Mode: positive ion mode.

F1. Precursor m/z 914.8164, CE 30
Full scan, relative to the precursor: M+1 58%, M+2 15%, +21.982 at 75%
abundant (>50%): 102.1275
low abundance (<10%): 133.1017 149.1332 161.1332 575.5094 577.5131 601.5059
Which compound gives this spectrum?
Composition C58H108NO6+; not identified further. Class: Glycerolipids. Retention time: 20.3 min.
Assigned peaks: m/z 133.1017 C10H13+

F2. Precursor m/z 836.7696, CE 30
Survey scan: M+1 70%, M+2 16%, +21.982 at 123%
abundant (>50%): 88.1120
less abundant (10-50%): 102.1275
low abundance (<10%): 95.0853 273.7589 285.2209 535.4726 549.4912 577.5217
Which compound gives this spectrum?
Composition C52H102NO6+; not identified further. Retention time: 20.3 min.
Assigned peaks: m/z 95.0853 C7H11+; m/z 285.2209 C20H29O+; m/z 535.4726 C34H63O4+

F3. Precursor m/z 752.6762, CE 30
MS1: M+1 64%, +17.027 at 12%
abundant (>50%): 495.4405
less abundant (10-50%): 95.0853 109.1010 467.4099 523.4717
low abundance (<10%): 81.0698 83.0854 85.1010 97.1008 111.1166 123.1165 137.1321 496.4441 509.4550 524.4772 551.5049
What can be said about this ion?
Best ion formula, uncertain: C46H90NO6+. Retention time: 20.4 min.
Assigned peaks: m/z 81.0698 C6H9+; m/z 83.0854 C6H11+; m/z 85.1010 C6H13+; m/z 95.0853 C7H11+; m/z 97.1008 C7H13+; m/z 109.1010 C8H13+; m/z 111.1166 C8H15+; m/z 123.1165 C9H15+; m/z 137.1321 C10H17+; m/z 467.4099 C29H55O4+; m/z 495.4405 C31H59O4+; m/z 509.4550 C32H61O4+; m/z 523.4717 C33H63O4+

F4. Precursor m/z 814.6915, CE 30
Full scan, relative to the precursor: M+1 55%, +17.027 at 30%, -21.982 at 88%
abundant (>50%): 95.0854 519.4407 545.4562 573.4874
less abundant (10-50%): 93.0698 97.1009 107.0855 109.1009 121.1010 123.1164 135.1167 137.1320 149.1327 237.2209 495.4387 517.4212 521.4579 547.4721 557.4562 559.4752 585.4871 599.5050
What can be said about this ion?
triacylglycerol; TG 48:5; C51H88O6; [M+NH4]+. Retention time: 20.1 min.
Assigned peaks: m/z 93.0698 C7H9+; m/z 95.0854 C7H11+; m/z 97.1009 C7H13+; m/z 107.0855 C8H11+; m/z 109.1009 C8H13+; m/z 121.1010 C9H13+; m/z 123.1164 C9H15+; m/z 135.1167 C10H15+; m/z 137.1320 C10H17+; m/z 149.1327 C11H17+; m/z 237.2209 C16H29O+; m/z 495.4387 C31H59O4+; m/z 519.4407 C33H59O4+; m/z 521.4579 C36H59NO+•; m/z 545.4562 C35H61O4+; m/z 547.4721 C35H63O4+; m/z 557.4562 C36H61O4+; m/z 573.4874 C37H65O4+; m/z 585.4871 C38H65O4+

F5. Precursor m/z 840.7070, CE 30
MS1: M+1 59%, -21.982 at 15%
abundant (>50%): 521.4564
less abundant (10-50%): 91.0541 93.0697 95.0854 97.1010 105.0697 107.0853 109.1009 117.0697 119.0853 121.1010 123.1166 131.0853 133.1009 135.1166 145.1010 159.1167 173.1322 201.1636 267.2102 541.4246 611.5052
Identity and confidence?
Likely formula C53H90O6 ([M+NH4]+, ion C53H94NO6+). Class: Glycerolipids. Retention time: 20.0 min.
Assigned peaks: m/z 91.0541 C7H7+; m/z 93.0697 C7H9+; m/z 95.0854 C7H11+; m/z 97.1010 C7H13+; m/z 105.0697 C8H9+; m/z 107.0853 C8H11+; m/z 109.1009 C8H13+; m/z 117.0697 C9H9+; m/z 119.0853 C9H11+; m/z 121.1010 C9H13+; m/z 123.1166 C9H15+; m/z 131.0853 C10H11+; m/z 133.1009 C10H13+; m/z 135.1166 C10H15+; m/z 145.1010 C11H13+; m/z 159.1167 C12H15+; m/z 173.1322 C13H17+; m/z 201.1636 C15H21+; m/z 267.2102 C20H27+; m/z 521.4564 C33H61O4+; m/z 541.4246 C35H57O4+

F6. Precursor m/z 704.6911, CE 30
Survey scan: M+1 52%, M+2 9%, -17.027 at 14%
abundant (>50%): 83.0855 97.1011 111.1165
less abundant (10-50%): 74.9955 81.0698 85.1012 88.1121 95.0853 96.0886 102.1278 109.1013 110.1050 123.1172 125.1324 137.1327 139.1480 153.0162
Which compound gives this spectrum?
Composition C46H90NO3+; not identified further. Retention time: 20.2 min.
Assigned peaks: m/z 81.0698 C6H9+; m/z 83.0855 C6H11+; m/z 85.1012 C6H13+; m/z 95.0853 C7H11+; m/z 97.1011 C7H13+; m/z 109.1013 C8H13+; m/z 111.1165 C8H15+; m/z 123.1172 C9H15+; m/z 125.1324 C9H17+; m/z 137.1327 C10H17+; m/z 139.1480 C10H19+

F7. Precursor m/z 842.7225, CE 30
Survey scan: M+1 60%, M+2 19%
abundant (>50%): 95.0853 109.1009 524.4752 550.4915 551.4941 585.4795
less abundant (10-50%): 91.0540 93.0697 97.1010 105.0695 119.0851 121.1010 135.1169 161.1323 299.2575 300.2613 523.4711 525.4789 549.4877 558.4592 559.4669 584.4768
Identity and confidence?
Best ion formula, uncertain: C53H96NO6+. Retention time: 20.3 min.
Assigned peaks: m/z 91.0540 C7H7+; m/z 93.0697 C7H9+; m/z 95.0853 C7H11+; m/z 97.1010 C7H13+; m/z 105.0695 C8H9+; m/z 109.1009 C8H13+; m/z 119.0851 C9H11+; m/z 121.1010 C9H13+; m/z 135.1169 C10H15+; m/z 161.1323 C12H17+; m/z 299.2575 C18H35O3+; m/z 523.4711 C33H63O4+; m/z 549.4877 C35H65O4+

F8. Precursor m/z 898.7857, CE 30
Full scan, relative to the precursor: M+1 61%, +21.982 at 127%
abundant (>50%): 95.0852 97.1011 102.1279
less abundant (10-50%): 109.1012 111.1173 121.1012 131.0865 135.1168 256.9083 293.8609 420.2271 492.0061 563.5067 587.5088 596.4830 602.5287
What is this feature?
Composition C57H104NO6+; not identified further. Class: Glycerolipids. Retention time: 20.1 min.
Assigned peaks: m/z 95.0852 C7H11+; m/z 97.1011 C7H13+; m/z 109.1012 C8H13+; m/z 111.1173 C8H15+; m/z 121.1012 C9H13+; m/z 135.1168 C10H15+; m/z 563.5067 C39H65NO+•

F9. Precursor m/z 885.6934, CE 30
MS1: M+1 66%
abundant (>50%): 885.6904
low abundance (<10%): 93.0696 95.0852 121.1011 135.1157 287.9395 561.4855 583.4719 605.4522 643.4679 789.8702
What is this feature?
Likely formula C56H94O6 ([M+Na]+, ion C56H94NaO6+). Class: Glycerolipids. Retention time: 20.2 min.
Assigned peaks: m/z 93.0696 C7H9+; m/z 95.0852 C7H11+; m/z 121.1011 C9H13+; m/z 135.1157 C10H15+; m/z 583.4719 C38H63O4+; m/z 605.4522 C38H62NaO4+; m/z 643.4679 C41H64NaO4+; m/z 885.6904 C56H94NaO6+ precursor

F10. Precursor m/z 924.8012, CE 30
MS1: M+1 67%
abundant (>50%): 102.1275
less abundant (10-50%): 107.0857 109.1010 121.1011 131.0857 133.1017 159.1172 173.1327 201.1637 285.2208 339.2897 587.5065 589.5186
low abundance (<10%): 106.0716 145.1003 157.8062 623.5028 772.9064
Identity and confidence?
Composition C59H106NO6+; not identified further. Retention time: 20.1 min.
Assigned peaks: m/z 107.0857 C8H11+; m/z 109.1010 C8H13+; m/z 121.1011 C9H13+; m/z 131.0857 C10H11+; m/z 133.1017 C10H13+; m/z 145.1003 C11H13+; m/z 159.1172 C12H15+; m/z 173.1327 C13H17+; m/z 201.1637 C15H21+; m/z 285.2208 C20H29O+; m/z 339.2897 C21H39O3+; m/z 589.5186 C38H69O4+; m/z 623.5028 C41H67O4+

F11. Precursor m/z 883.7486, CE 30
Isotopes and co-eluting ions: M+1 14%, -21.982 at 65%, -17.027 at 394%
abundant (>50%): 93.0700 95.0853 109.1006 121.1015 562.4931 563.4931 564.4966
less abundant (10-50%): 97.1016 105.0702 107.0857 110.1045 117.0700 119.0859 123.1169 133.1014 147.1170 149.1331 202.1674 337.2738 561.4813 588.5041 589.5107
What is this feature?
Composition C55H99N2O6+; not identified further. This ion alone may not settle the call. Retention time: 20.3 min.
Assigned peaks: m/z 93.0700 C7H9+; m/z 95.0853 C7H11+; m/z 97.1016 C7H13+; m/z 105.0702 C8H9+; m/z 107.0857 C8H11+; m/z 109.1006 C8H13+; m/z 117.0700 C9H9+; m/z 119.0859 C9H11+; m/z 121.1015 C9H13+; m/z 123.1169 C9H15+; m/z 133.1014 C10H13+; m/z 147.1170 C11H15+; m/z 149.1331 C11H17+; m/z 337.2738 C21H37O3+; m/z 561.4813 C31H65N2O6+; m/z 562.4931 C36H66O4+•; m/z 563.4931 C38H63N2O+; m/z 564.4966 C35H66NO4+

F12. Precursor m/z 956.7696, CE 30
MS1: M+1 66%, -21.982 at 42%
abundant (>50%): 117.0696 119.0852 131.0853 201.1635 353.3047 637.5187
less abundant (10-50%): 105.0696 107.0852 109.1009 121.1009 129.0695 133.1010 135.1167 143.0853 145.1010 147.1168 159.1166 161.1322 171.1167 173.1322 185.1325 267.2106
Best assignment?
triacylglycerol; TG 59:11; C62H98O6; [M+NH4]+. Retention time: 20.4 min.
Assigned peaks: m/z 105.0696 C8H9+; m/z 107.0852 C8H11+; m/z 109.1009 C8H13+; m/z 117.0696 C9H9+; m/z 119.0852 C9H11+; m/z 121.1009 C9H13+; m/z 129.0695 C10H9+; m/z 131.0853 C10H11+; m/z 133.1010 C10H13+; m/z 135.1167 C10H15+; m/z 143.0853 C11H11+; m/z 145.1010 C11H13+; m/z 147.1168 C11H15+; m/z 159.1166 C12H15+; m/z 161.1322 C12H17+; m/z 171.1167 C13H15+; m/z 173.1322 C13H17+; m/z 185.1325 C14H17+; m/z 201.1635 C15H21+; m/z 267.2106 C20H27+; m/z 353.3047 C22H41O3+; m/z 637.5187 C42H69O4+

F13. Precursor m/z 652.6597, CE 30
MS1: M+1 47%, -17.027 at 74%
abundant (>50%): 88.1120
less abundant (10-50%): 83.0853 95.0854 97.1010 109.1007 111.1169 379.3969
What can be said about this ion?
Composition C42H86NO3+; not identified further. Retention time: 20.2 min.
Assigned peaks: m/z 83.0853 C6H11+; m/z 95.0854 C7H11+; m/z 97.1010 C7H13+; m/z 109.1007 C8H13+; m/z 111.1169 C8H15+

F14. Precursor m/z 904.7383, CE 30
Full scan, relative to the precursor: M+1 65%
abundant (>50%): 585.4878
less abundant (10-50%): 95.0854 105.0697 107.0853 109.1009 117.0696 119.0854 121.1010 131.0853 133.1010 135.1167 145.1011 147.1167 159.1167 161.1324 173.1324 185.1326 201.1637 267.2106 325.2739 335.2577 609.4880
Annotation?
Best ion formula, uncertain: C58H98NO6+. Retention time: 20.1 min.
Assigned peaks: m/z 95.0854 C7H11+; m/z 105.0697 C8H9+; m/z 107.0853 C8H11+; m/z 109.1009 C8H13+; m/z 117.0696 C9H9+; m/z 119.0854 C9H11+; m/z 121.1010 C9H13+; m/z 131.0853 C10H11+; m/z 133.1010 C10H13+; m/z 135.1167 C10H15+; m/z 145.1011 C11H13+; m/z 147.1167 C11H15+; m/z 159.1167 C12H15+; m/z 161.1324 C12H17+; m/z 173.1324 C13H17+; m/z 185.1326 C14H17+; m/z 201.1637 C15H21+; m/z 267.2106 C20H27+; m/z 325.2739 C20H37O3+; m/z 335.2577 C21H35O3+; m/z 585.4878 C38H65O4+; m/z 609.4880 C40H65O4+

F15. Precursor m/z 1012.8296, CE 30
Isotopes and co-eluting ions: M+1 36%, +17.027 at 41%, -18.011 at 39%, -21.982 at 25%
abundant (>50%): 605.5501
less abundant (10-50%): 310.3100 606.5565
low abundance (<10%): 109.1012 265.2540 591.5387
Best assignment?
Likely formula C59H114NO9P ([M+H]+, ion C59H115NO9P+). Class: Glycerophospholipids. Retention time: 20.2 min.
Assigned peaks: m/z 109.1012 C8H13+; m/z 310.3100 C20H40NO+; m/z 605.5501 C39H73O4+
Ranked candidates for C59H114NO9P [M+H]+: 0.45 CCCCCCCCC=CCCCCCCCC(=O)OC(COC(=O)CCCCCCCCCCCCCCCCC)COP(=O)(O)OCCNC(=O)CCCCCCCCCCCCCCCCC; 0.03 CCCCCCCCC=CCCCCCCCCCCCCCCCC(=O)OC(COC(=O)CCCCCCCCC)COP(=O)(O)OCCNC(=O)CCCCCCCCCCCCCCCCC; 0.52 not listed

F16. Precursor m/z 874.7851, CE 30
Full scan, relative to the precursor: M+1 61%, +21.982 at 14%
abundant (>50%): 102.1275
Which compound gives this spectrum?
Composition C55H104NO6+; not identified further. Class: Glycerolipids. Retention time: 20.2 min.

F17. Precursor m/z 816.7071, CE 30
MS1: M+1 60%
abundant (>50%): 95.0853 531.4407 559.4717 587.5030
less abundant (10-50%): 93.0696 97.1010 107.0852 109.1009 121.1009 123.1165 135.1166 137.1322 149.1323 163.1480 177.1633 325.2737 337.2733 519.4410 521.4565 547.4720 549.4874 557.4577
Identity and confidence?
Lipid: TG 48:4 (C51H90O6, [M+NH4]+). Retention time: 20.2 min.
Assigned peaks: m/z 93.0696 C7H9+; m/z 95.0853 C7H11+; m/z 97.1010 C7H13+; m/z 107.0852 C8H11+; m/z 109.1009 C8H13+; m/z 121.1009 C9H13+; m/z 123.1165 C9H15+; m/z 135.1166 C10H15+; m/z 137.1322 C10H17+; m/z 149.1323 C11H17+; m/z 163.1480 C12H19+; m/z 177.1633 C13H21+; m/z 325.2737 C20H37O3+; m/z 337.2733 C21H37O3+; m/z 519.4410 C33H59O4+; m/z 521.4565 C33H61O4+; m/z 531.4407 C34H59O4+; m/z 547.4720 C35H63O4+; m/z 549.4874 C35H65O4+; m/z 559.4717 C36H63O4+; m/z 587.5030 C38H67O4+

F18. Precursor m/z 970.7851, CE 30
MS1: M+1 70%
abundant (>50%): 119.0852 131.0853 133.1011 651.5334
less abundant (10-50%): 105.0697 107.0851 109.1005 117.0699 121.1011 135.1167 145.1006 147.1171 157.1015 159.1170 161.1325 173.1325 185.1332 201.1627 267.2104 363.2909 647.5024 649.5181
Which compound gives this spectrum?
Composition C63H104NO6+; not identified further. Retention time: 20.3 min.
Assigned peaks: m/z 105.0697 C8H9+; m/z 107.0851 C8H11+; m/z 109.1005 C8H13+; m/z 117.0699 C9H9+; m/z 119.0852 C9H11+; m/z 121.1011 C9H13+; m/z 131.0853 C10H11+; m/z 133.1011 C10H13+; m/z 135.1167 C10H15+; m/z 145.1006 C11H13+; m/z 147.1171 C11H15+; m/z 157.1015 C12H13+; m/z 159.1170 C12H15+; m/z 161.1325 C12H17+; m/z 173.1325 C13H17+; m/z 201.1627 C15H21+; m/z 267.2104 C20H27+; m/z 363.2909 C26H37N+•; m/z 647.5024 C43H67O4+; m/z 649.5181 C43H69O4+; m/z 651.5334 C43H71O4+

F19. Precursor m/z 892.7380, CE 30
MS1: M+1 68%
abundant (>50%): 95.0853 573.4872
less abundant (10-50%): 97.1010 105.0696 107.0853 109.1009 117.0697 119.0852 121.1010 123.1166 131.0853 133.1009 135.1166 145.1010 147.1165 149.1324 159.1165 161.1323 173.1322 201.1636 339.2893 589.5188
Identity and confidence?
Level 3: TG 54:8 | C57H94O6 | [M+NH4]+. Retention time: 20.1 min.
Assigned peaks: m/z 95.0853 C7H11+; m/z 97.1010 C7H13+; m/z 105.0696 C8H9+; m/z 107.0853 C8H11+; m/z 109.1009 C8H13+; m/z 117.0697 C9H9+; m/z 119.0852 C9H11+; m/z 121.1010 C9H13+; m/z 123.1166 C9H15+; m/z 131.0853 C10H11+; m/z 133.1009 C10H13+; m/z 135.1166 C10H15+; m/z 145.1010 C11H13+; m/z 147.1165 C11H15+; m/z 149.1324 C11H17+; m/z 159.1165 C12H15+; m/z 161.1323 C12H17+; m/z 173.1322 C13H17+; m/z 201.1636 C15H21+; m/z 339.2893 C21H39O3+; m/z 573.4872 C37H65O4+; m/z 589.5188 C38H69O4+

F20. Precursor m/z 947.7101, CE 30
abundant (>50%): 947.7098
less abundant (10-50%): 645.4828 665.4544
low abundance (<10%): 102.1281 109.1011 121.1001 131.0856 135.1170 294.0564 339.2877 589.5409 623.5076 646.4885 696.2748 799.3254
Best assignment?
Likely formula C61H96O6 ([M+Na]+, ion C61H96NaO6+). Class: Glycerolipids. Retention time: 20.1 min.
Assigned peaks: m/z 109.1011 C8H13+; m/z 121.1001 C9H13+; m/z 131.0856 C10H11+; m/z 135.1170 C10H15+; m/z 645.4828 C41H66NaO4+; m/z 947.7098 C61H96NaO6+ precursor

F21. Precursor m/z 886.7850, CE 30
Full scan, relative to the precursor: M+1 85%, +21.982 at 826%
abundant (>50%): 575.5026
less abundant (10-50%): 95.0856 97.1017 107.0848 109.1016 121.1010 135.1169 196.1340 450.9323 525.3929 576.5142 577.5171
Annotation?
Likely formula C56H100O6 ([M+NH4]+, ion C56H104NO6+). Class: Glycerolipids. Retention time: 20.3 min.
Assigned peaks: m/z 95.0856 C7H11+; m/z 97.1017 C7H13+; m/z 107.0848 C8H11+; m/z 109.1016 C8H13+; m/z 121.1010 C9H13+; m/z 135.1169 C10H15+; m/z 575.5026 C37H67O4+; m/z 577.5171 C37H69O4+

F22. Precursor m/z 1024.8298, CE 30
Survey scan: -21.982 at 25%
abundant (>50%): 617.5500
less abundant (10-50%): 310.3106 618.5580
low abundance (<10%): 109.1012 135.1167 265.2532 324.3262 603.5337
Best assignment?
Likely formula C60H114NO9P ([M+H]+, ion C60H115NO9P+). Class: Glycerophospholipids. Retention time: 20.1 min.
Assigned peaks: m/z 109.1012 C8H13+; m/z 135.1167 C10H15+; m/z 310.3106 C20H40NO+; m/z 324.3262 C21H42NO+; m/z 603.5337 C39H71O4+; m/z 617.5500 C40H73O4+; m/z 618.5580 C36H77NO4P+
Ranked candidates for C60H114NO9P [M+H]+: 0.06 CCCCCCCCC=CCCCCCCCC(=O)OC(COC(=O)CCCCCCCC=CCCCCCCCCC)COP(=O)(O)OCCNC(=O)CCCCCCCCCCCCCCCCC (in silico); 0.05 CCCCCCCCC=CCCCCCCCC(=O)OCC(COP(=O)(O)OCCNC(=O)CCCCCCCCCCCCCCCCC)OC(=O)CCCCCCCC=CCCCCCCCCC (in silico); 0.89 not listed

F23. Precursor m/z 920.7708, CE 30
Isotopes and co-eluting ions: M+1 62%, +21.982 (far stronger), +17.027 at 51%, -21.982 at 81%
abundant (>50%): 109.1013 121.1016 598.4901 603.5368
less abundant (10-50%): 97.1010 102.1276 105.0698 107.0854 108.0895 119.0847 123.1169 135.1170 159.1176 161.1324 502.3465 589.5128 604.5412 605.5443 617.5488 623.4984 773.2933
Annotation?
Composition C59H102NO6+; not identified further. Retention time: 20.1 min.
Assigned peaks: m/z 97.1010 C7H13+; m/z 105.0698 C8H9+; m/z 107.0854 C8H11+; m/z 109.1013 C8H13+; m/z 119.0847 C9H11+; m/z 121.1016 C9H13+; m/z 123.1169 C9H15+; m/z 135.1170 C10H15+; m/z 161.1324 C12H17+; m/z 502.3465 C37H44N+; m/z 603.5368 C42H69NO+•; m/z 617.5488 C40H73O4+

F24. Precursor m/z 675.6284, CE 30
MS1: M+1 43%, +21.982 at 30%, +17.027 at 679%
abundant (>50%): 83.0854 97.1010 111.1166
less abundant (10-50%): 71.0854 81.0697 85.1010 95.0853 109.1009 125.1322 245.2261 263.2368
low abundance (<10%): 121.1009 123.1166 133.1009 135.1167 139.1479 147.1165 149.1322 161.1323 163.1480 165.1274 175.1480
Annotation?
Best ion formula, uncertain: C44H83O4+. Retention time: 20.0 min.
Assigned peaks: m/z 71.0854 C5H11+; m/z 81.0697 C6H9+; m/z 83.0854 C6H11+; m/z 85.1010 C6H13+; m/z 95.0853 C7H11+; m/z 97.1010 C7H13+; m/z 109.1009 C8H13+; m/z 111.1166 C8H15+; m/z 121.1009 C9H13+; m/z 123.1166 C9H15+; m/z 125.1322 C9H17+; m/z 133.1009 C10H13+; m/z 135.1167 C10H15+; m/z 139.1479 C10H19+; m/z 147.1165 C11H15+; m/z 149.1322 C11H17+; m/z 161.1323 C12H17+; m/z 163.1480 C12H19+; m/z 165.1274 C11H17O+; m/z 175.1480 C13H19+; m/z 245.2261 C18H29+; m/z 263.2368 C18H31O+

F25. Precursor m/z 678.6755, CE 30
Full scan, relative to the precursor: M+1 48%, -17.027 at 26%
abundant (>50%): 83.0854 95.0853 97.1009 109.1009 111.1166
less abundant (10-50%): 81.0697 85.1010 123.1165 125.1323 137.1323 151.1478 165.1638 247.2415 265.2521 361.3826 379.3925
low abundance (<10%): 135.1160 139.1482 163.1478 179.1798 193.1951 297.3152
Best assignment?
Composition C44H88NO3+; not identified further. Retention time: 20.1 min.
Assigned peaks: m/z 81.0697 C6H9+; m/z 83.0854 C6H11+; m/z 85.1010 C6H13+; m/z 95.0853 C7H11+; m/z 97.1009 C7H13+; m/z 109.1009 C8H13+; m/z 111.1166 C8H15+; m/z 123.1165 C9H15+; m/z 125.1323 C9H17+; m/z 135.1160 C10H15+; m/z 137.1323 C10H17+; m/z 139.1482 C10H19+; m/z 151.1478 C11H19+; m/z 163.1478 C12H19+; m/z 165.1638 C12H21+; m/z 179.1798 C13H23+; m/z 193.1951 C14H25+; m/z 247.2415 C18H31+; m/z 265.2521 C18H33O+; m/z 297.3152 C20H41O+; m/z 361.3826 C26H49+; m/z 379.3925 C26H51O+

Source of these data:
Source: Caenorhabditis elegans
Acquired on: Thermo Orbitrap ID-X Tribrid
Method: positive mode lipidomics, C18
Time: day 1 adult
Genotype: wild type
Material: whole worms (day 1 adults)
Medium: NGM plates with OP50, 51 mM NaCl
This injection: sample source: C.Elegans tissue
Project: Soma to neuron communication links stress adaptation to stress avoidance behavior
